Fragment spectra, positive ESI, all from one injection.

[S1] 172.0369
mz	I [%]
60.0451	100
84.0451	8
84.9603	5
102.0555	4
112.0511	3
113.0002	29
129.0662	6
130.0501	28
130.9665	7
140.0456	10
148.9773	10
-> Composition C3H11NO5P+; not identified further. This ion alone may not settle the call. Estimated probability 0.90. Retention time: 4.1 min.

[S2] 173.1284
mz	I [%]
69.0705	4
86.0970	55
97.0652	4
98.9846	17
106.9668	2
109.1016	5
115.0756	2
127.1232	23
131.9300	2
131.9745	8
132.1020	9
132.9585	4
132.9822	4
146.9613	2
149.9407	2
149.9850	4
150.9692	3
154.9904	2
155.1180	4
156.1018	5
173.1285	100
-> C8H17N2O2+; most likely C8H16N2O2 as [M+H]+. No structure assigned. Likely class: Carboxylic acids and derivatives. Estimated probability 0.94. Retention time: 4.9 min.
Candidates for C8H16N2O2 [M+H]+, with the chance of each: CC(N)=NC(CC(C)C)C(=O)O (in silico), p=0.13; not listed, p=0.87

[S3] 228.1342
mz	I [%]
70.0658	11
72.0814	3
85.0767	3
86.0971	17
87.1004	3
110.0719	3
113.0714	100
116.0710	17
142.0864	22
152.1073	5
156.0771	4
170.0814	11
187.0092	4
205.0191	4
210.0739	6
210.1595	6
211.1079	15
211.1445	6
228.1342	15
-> C10H18N3O3+; most likely C10H17N3O3 as [M+H]+. No structure assigned. Likely class: Carboxylic acids and derivatives. Estimated probability 0.95. Retention time: 4.2 min.

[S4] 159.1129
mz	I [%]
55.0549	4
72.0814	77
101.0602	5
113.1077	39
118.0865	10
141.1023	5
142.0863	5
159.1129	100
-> C7H15N2O2+; most likely C7H14N2O2 as [M+H]+. No structure assigned. Likely class: Carboxylic acids and derivatives. Estimated probability 0.98. Retention time: 4.2 min.
Candidates for C7H14N2O2 [M+H]+, with the chance of each: CC(=N)NC(C(=O)O)C(C)C (in silico), p=0.16; not listed, p=0.84

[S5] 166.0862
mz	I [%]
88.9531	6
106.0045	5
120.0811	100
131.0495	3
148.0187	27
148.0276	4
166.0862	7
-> C9H12NO2+; most likely C9H11NO2 as [M+H]+. No structure assigned. Estimated probability 0.98. Retention time: 4.3 min.
Candidates for C9H11NO2 [M+H]+, with the chance of each: Phenylalanine, NC(Cc1ccccc1)C(=O)O, p=0.46; not listed, p=0.54

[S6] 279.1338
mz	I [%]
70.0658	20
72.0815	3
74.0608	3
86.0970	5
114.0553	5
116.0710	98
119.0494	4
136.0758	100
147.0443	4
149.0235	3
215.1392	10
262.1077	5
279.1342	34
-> C14H19N2O4+; most likely C14H18N2O4 as [M+H]+. No structure assigned. Likely class: Carboxylic acids and derivatives. Estimated probability 0.98. Retention time: 4.2 min.
Candidates for C14H18N2O4 [M+H]+, with the chance of each: tyrosyl-proline, NC(Cc1ccc(O)cc1)C(=O)N1CCCC1C(=O)O, p=0.30; not listed, p=0.70

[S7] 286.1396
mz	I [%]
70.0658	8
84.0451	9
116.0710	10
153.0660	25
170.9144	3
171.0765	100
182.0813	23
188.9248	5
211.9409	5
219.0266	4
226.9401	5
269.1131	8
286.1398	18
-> C12H20N3O5+; most likely C12H19N3O5 as [M+H]+. No structure assigned. Likely class: Carboxylic acids and derivatives. Estimated probability 0.85. Retention time: 4.1 min.

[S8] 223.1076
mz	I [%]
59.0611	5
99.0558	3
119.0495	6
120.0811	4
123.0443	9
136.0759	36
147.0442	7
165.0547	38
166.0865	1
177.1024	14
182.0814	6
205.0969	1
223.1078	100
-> C11H15N2O3+; most likely C11H14N2O3 as [M+H]+. No structure assigned. Likely class: Carboxylic acids and derivatives. Estimated probability 0.99. Retention time: 4.2 min.
Candidates for C11H14N2O3 [M+H]+, with the chance of each: CC(=N)NC(Cc1ccc(O)cc1)C(=O)O (in silico), p=0.11; not listed, p=0.89

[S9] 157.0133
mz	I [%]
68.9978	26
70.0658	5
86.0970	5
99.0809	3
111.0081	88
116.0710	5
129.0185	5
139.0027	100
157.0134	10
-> Composition C6H5O5+; not identified further. May be an in-source fragment. Estimated probability 1.00. Retention time: 4.2 min.

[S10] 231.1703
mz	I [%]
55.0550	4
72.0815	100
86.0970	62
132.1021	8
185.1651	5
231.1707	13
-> Level 2: ValylIsoleucine | C11H22N2O3 | [M+H]+ | CCC(C)C(NC(=O)C(N)C(C)C)C(=O)O Isomers are not excluded. (Organic acids and derivatives > Carboxylic acids and derivatives). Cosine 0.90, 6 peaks. Retention time: 4.2 min.

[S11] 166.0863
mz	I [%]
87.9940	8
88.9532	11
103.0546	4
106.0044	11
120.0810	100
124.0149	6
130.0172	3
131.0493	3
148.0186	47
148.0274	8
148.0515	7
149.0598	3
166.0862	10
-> C9H12NO2+; most likely C9H11NO2 as [M+H]+. No structure assigned. Likely class: Carboxylic acids and derivatives. Estimated probability 0.97. Retention time: 5.1 min.
Candidates for C9H11NO2 [M+H]+, with the chance of each: Phenylalanine, NC(Cc1ccccc1)C(=O)O, p=0.45; not listed, p=0.55

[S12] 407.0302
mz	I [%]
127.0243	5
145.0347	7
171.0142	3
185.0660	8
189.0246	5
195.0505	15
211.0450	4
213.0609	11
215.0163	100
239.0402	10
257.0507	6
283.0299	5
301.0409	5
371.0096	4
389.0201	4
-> Formula C18H9F3N2O4S ([M+H]+), rings plus double bonds: 14. No structure assigned. Retention time: 4.1 min.

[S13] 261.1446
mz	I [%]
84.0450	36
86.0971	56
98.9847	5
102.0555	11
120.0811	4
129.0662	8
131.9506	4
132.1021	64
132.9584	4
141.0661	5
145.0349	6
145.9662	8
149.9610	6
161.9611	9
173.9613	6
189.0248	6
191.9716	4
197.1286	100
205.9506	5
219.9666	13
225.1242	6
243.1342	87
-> C11H21N2O5+; most likely C11H20N2O5 as [M+H]+. No structure assigned. Likely class: Carboxylic acids and derivatives. Estimated probability 0.97. Retention time: 4.1 min.
Candidates for C11H20N2O5 [M+H]+, with the chance of each: Glu-Leu, CC(C)CC(NC(=O)C(N)CCC(=O)O)C(=O)O, p=0.50; glutamylisoleucine, CCC(C)C(NC(=O)C(N)CCC(=O)O)C(=O)O, p=0.06; not listed, p=0.44

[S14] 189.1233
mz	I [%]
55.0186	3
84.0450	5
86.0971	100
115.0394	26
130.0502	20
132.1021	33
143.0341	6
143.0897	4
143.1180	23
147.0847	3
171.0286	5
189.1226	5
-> C8H17N2O3+; most likely C8H16N2O3 as [M+H]+. No structure assigned. Likely class: Carboxylic acids and derivatives. Estimated probability 0.92. Retention time: 4.1 min.
Candidates for C8H16N2O3 [M+H]+, with the chance of each: Gly-Ile, CCC(C)C(NC(=O)CN)C(=O)O, p=0.15; Gly-Leu, CC(C)CC(NC(=O)CN)C(=O)O, p=0.12; not listed, p=0.73

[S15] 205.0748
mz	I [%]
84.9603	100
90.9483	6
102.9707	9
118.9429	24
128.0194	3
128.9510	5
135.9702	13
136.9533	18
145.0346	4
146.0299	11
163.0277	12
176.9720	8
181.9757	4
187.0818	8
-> No annotation. Retention time: 4.6 min.

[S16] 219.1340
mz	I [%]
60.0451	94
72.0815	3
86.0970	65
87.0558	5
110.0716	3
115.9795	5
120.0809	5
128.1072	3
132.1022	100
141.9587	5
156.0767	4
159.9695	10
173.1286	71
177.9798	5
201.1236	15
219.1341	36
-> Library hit: Serylleucine; C9H18N2O4; [M+H]+; CC(C)CC(NC(=O)C(N)CO)C(=O)O. Ambiguous: Ser-Ile (CCC(C)C(NC(=O)C(N)CO)C(=O)O) fits too. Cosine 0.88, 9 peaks. Retention time: 4.2 min.

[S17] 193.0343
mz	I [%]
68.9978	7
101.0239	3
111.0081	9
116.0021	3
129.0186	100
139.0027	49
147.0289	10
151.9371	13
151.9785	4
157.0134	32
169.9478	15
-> [M+H]+ of Citric acid (C6H8O7); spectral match. O=C(O)CC(O)(CC(=O)O)C(=O)O. Belongs to Organic acids and derivatives > Carboxylic acids and derivatives. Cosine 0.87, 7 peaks. Retention time: 4.1 min.

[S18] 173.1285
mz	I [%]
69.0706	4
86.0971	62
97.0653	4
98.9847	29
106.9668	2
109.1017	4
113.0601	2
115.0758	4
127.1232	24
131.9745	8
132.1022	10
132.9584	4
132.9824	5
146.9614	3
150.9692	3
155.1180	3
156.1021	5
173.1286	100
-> C8H17N2O2+; most likely C8H16N2O2 as [M+H]+. No structure assigned. Likely class: Carboxylic acids and derivatives. Estimated probability 0.95. Retention time: 4.5 min.
Candidates for C8H16N2O2 [M+H]+, with the chance of each: CC(N)=NC(CC(C)C)C(=O)O (in silico), p=0.13; not listed, p=0.87

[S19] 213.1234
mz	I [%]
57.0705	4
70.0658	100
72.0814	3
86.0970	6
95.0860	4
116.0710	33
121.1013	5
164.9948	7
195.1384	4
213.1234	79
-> C10H17N2O3+; most likely C10H16N2O3 as [M+H]+. No structure assigned. Likely class: Carboxylic acids and derivatives. Estimated probability 0.97. Retention time: 4.1 min.
Candidates for C10H16N2O3 [M+H]+, with the chance of each: Pro-Pro, O=C(O)C1CCCN1C(=O)C1CCCN1, p=0.56; not listed, p=0.44

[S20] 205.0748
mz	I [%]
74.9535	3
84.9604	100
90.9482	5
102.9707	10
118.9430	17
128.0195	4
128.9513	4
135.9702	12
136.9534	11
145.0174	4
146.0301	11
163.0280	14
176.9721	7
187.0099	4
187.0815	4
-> No annotation. Retention time: 4.4 min.

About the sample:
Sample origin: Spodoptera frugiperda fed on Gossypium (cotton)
Acquired on: Q Exactive
Preparation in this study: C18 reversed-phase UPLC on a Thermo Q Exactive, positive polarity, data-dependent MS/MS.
Material: larval midgut content
Method: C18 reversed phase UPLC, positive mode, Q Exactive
Study: Massive Cotton pos gutcontent faeces
